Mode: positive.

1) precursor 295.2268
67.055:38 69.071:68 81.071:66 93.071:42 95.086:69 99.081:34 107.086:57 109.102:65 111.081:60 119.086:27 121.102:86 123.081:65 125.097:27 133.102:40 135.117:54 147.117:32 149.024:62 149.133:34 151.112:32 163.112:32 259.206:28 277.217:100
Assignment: The ion is C18H31O3+. Retention time: 810 s.
Peak assignments: m/z 67.055 C5H7+; m/z 69.071 C5H9+; m/z 81.071 C6H9+; m/z 93.071 C7H9+; m/z 95.086 C7H11+; m/z 99.081 C6H11O+; m/z 107.086 C8H11+; m/z 109.102 C8H13+; m/z 111.081 C7H11O+; m/z 119.086 C9H11+; m/z 121.102 C9H13+; m/z 123.081 C8H11O+; m/z 125.097 C8H13O+; m/z 133.102 C10H13+; m/z 135.117 C10H15+; m/z 147.117 C11H15+; m/z 149.133 C11H17+; m/z 151.112 C10H15O+; m/z 163.112 C11H15O+; m/z 259.206 C18H27O+; m/z 277.217 C18H29O2+

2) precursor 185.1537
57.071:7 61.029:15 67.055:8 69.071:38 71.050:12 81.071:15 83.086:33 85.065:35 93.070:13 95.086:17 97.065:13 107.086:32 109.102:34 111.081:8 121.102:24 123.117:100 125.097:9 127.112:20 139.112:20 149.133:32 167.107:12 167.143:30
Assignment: Ion C11H21O2+, likely [M+H]+ of C11H20O2; structure open. Retention time: 809 s.
Peak assignments: m/z 57.071 C4H9+; m/z 61.029 C2H5O2+; m/z 67.055 C5H7+; m/z 69.071 C5H9+; m/z 71.050 C4H7O+; m/z 81.071 C6H9+; m/z 83.086 C6H11+; m/z 85.065 C5H9O+; m/z 93.070 C7H9+; m/z 95.086 C7H11+; m/z 97.065 C6H9O+; m/z 107.086 C8H11+; m/z 109.102 C8H13+; m/z 111.081 C7H11O+; m/z 121.102 C9H13+; m/z 123.117 C9H15+; m/z 125.097 C8H13O+; m/z 127.112 C8H15O+; m/z 139.112 C9H15O+; m/z 149.133 C11H17+; m/z 167.143 C11H19O+

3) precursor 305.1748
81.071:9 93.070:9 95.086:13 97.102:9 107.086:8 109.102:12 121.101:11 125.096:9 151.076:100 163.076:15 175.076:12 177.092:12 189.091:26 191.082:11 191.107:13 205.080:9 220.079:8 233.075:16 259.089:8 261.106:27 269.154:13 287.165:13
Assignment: Ion C18H25O4+, likely [M+H]+ of C18H24O4; structure open. Retention time: 810 s.
Possible structures for C18H24O4 [M+H]+ (probability): CC(=CCCC1(C)CCc2cc(O)c(C)c(C)c2O1)C(=O)O (in silico), p=17%; CC1(CCC(=O)O)CCc2cc(O)c3c(c2O1)CCCCC3, p=5%; something else, p=78%
Peak assignments: m/z 81.071 C6H9+; m/z 93.070 C7H9+; m/z 95.086 C7H11+; m/z 97.102 C7H13+; m/z 107.086 C8H11+; m/z 109.102 C8H13+; m/z 121.101 C9H13+; m/z 125.096 C8H13O+; m/z 151.076 C9H11O2+; m/z 163.076 C10H11O2+; m/z 175.076 C11H11O2+; m/z 177.092 C11H13O2+; m/z 189.091 C12H13O2+; m/z 191.107 C12H15O2+; m/z 269.154 C18H21O2+; m/z 287.165 C18H23O3+

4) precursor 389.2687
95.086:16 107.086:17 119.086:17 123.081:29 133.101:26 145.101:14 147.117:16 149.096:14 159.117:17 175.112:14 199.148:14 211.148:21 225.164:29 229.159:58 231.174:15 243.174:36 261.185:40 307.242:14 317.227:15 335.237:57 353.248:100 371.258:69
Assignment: The ion is C24H37O4+. Class: Steroids and steroid derivatives. Retention time: 809 s.
Possible structures (probability): 3-Dehydrocholic acid, CC(CCC(=O)O)C1CCC2C3C(O)CC4CC(=O)CCC4(C)C3CC(O)C12C as [M+H-H2O]+, p=20%; CC(CCC(=O)O)C1CCC2C3CCC4CC(O)CC(=O)C4(C)C3CC(O)C12C as [M+H-H2O]+, p=8%; 12beta-Hydroxy-3-oxochol-4-en-24-oic Acid, CC(CCC(=O)O)C1CCC2C3CCC4=CC(=O)CCC4(C)C3CC(O)C12C as [M+H]+, p=6%; something else, p=66%
Peak assignments: m/z 95.086 C7H11+; m/z 107.086 C8H11+; m/z 119.086 C9H11+; m/z 123.081 C8H11O+; m/z 133.101 C10H13+; m/z 145.101 C11H13+; m/z 147.117 C11H15+; m/z 149.096 C10H13O+; m/z 159.117 C12H15+; m/z 175.112 C12H15O+; m/z 199.148 C15H19+; m/z 211.148 C16H19+; m/z 225.164 C17H21+; m/z 229.159 C16H21O+; m/z 231.174 C16H23O+; m/z 243.174 C17H23O+; m/z 261.185 C17H25O2+; m/z 307.242 C23H31+; m/z 317.227 C24H29+; m/z 335.237 C24H31O+; m/z 353.248 C24H33O2+; m/z 371.258 C24H35O3+

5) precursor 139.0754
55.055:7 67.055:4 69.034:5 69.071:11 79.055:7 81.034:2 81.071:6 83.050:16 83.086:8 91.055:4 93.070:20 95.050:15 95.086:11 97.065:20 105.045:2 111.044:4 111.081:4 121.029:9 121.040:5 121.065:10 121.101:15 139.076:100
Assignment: The ion is C8H11O2+. Retention time: 809 s.
Peak assignments: m/z 55.055 C4H7+; m/z 67.055 C5H7+; m/z 69.034 C4H5O+; m/z 69.071 C5H9+; m/z 79.055 C6H7+; m/z 81.034 C5H5O+; m/z 81.071 C6H9+; m/z 83.050 C5H7O+; m/z 83.086 C6H11+; m/z 91.055 C7H7+; m/z 93.070 C7H9+; m/z 95.050 C6H7O+; m/z 95.086 C7H11+; m/z 97.065 C6H9O+; m/z 111.044 C6H7O2+; m/z 111.081 C7H11O+; m/z 121.065 C8H9O+; m/z 139.076 C8H11O2+ (precursor)

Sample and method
Sample origin: Mus musculus
Mass spectrometer: Q-Exactive
Study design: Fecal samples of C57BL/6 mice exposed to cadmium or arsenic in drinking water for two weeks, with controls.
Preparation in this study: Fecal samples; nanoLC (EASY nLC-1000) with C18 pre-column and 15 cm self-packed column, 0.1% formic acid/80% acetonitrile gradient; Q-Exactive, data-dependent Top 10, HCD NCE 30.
Sample: method: nanoLC Q-Exactive positive DDA; medium: drinking water; time: 2 weeks exposure; material: feces; strain: C57BL/6
Data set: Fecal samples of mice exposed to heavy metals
